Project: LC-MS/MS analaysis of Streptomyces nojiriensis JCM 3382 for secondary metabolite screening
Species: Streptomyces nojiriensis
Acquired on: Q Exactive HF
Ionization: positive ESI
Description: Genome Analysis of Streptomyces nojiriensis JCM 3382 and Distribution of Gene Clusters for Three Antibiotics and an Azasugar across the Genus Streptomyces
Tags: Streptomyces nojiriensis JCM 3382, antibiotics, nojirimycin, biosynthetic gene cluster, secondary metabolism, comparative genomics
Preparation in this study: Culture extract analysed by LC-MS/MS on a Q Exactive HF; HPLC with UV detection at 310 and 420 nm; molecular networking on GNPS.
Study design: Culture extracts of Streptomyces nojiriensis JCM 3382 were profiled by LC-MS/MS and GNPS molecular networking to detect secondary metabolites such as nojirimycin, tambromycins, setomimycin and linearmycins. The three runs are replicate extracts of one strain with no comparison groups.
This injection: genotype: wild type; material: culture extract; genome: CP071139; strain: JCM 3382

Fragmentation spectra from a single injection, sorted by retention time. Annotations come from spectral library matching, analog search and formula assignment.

{"title": "F1", "parent_mz": 497.1976, "charge_state": "1+", "rt_seconds": 136, "mass_to_charge": [84.0450, 96.0449, 98.0605, 126.0553, 127.0590, 138.0551, 139.0587, 144.0657, 168.0657, 169.0692, 186.0764, 187.0803, 204.0870, 205.0902, 276.1078], "int": [81, 14, 30, 640, 32, 999, 64, 153, 403, 33, 367, 21, 317, 26, 107], "annotation": ["C4H6NO+", "", "C5H8NO+", "C6H8NO2+", "", "C7H8NO2+", "", "C6H10NO3+", "C8H10NO3+", "", "C8H12NO4+", "", "C8H14NO5+ HexNAc oxonium", "", "C11H18NO7+ (piece *C1C(CO)OC(O)C(NC(C)=O)C1OC(C)C(=O)O)"]}
Annotation: Putatively (NAG)(NAM)-None (C19H32N2O13, [M+H]+): CC(=O)NC1C(OC2C(CO)OC(O)C(NC(C)=O)C2OC(C)C(=O)O)OC(CO)C(O)C1O. Compound class: Organooxygen compounds.

{"title": "F2", "parent_mz": 275.1235, "charge_state": "1+", "rt_seconds": 137, "mass_to_charge": [84.0451, 126.0553, 130.0503, 138.0552, 144.0658, 149.0710, 161.0711, 168.0655, 179.0818, 191.0814, 197.0923, 203.0819, 209.0923, 221.0923, 227.1027, 239.1029, 257.1134, 275.1241], "int": [385, 999, 90, 729, 193, 74, 81, 105, 225, 134, 450, 104, 174, 307, 150, 296, 416, 758], "annotation": ["C4H6NO+ (loss of C7H13NO5)", "C6H8NO2+ (loss of C5H11NO4)", "C5H8NO3+ (loss of C6H11NO3)", "C7H8NO2+ (loss of C4H11NO4)", "C6H10NO3+ (loss of C5H9NO3)", "C8H9N2O+ (loss of C3H10O5)", "C9H9N2O+ (loss of C2H10O5)", "C8H10NO3+ (loss of C3H9NO3)", "C9H11N2O2+ (loss of C2H8O4)", "C10H11N2O2+ (loss of CH8O4)", "C9H13N2O3+ (loss of C2H6O3)", "C11H11N2O2+ (loss of H8O4)", "C10H13N2O3+ (loss of CH6O3)", "C11H13N2O3+ (loss of 3 H2O)", "C10H15N2O4+ (loss of CH4O2)", "C11H15N2O4+ (loss of 2 H2O)", "C11H17N2O5+ (loss of H2O)", "precursor"]}
Annotation: Composition C11H19N2O6+; not identified further. Estimated probability 0.99.

{"title": "F3", "parent_mz": 276.1075, "charge_state": "1+", "rt_seconds": 142, "mass_to_charge": [84.0451, 98.0603, 126.0552, 130.0501, 138.0551, 144.0656, 161.0714, 168.0654, 179.0816, 191.0818, 197.0923, 203.0815, 209.0920, 221.0922, 227.1023, 239.1028, 257.1133, 276.1068], "int": [470, 68, 999, 87, 802, 192, 89, 114, 228, 144, 460, 87, 139, 251, 136, 265, 370, 72], "annotation": ["C4H6NO+ (loss of C7H12O6)", "C5H8NO+ (loss of C6H10O6)", "C6H8NO2+ (loss of C5H10O5)", "C5H8NO3+ (loss of C6H10O4)", "C7H8NO2+ (loss of C4H10O5)", "C6H10NO3+ (loss of C5H8O4)", "", "C8H10NO3+ (loss of C3H8O4)", "", "", "", "", "", "", "", "", "", "precursor"]}
Annotation: Composition C11H18NO7+; not identified further. Estimated probability 1.00.
Possible structures (probability): N-Acetylmuramic Acid, CC(=O)NC1C(O)OC(CO)C(O)C1OC(C)C(=O)O as [M+H-H2O]+, p=0.14; C=CC(=O)N(C(C)=O)C1C(O)OC(CO)C(O)C1O as [M+H]+, p=0.08; CC(O)=NC1C2OCC(O2)C(O)C1OC(C)C(=O)O as [M+H]+, p=0.08; something else, p=0.70
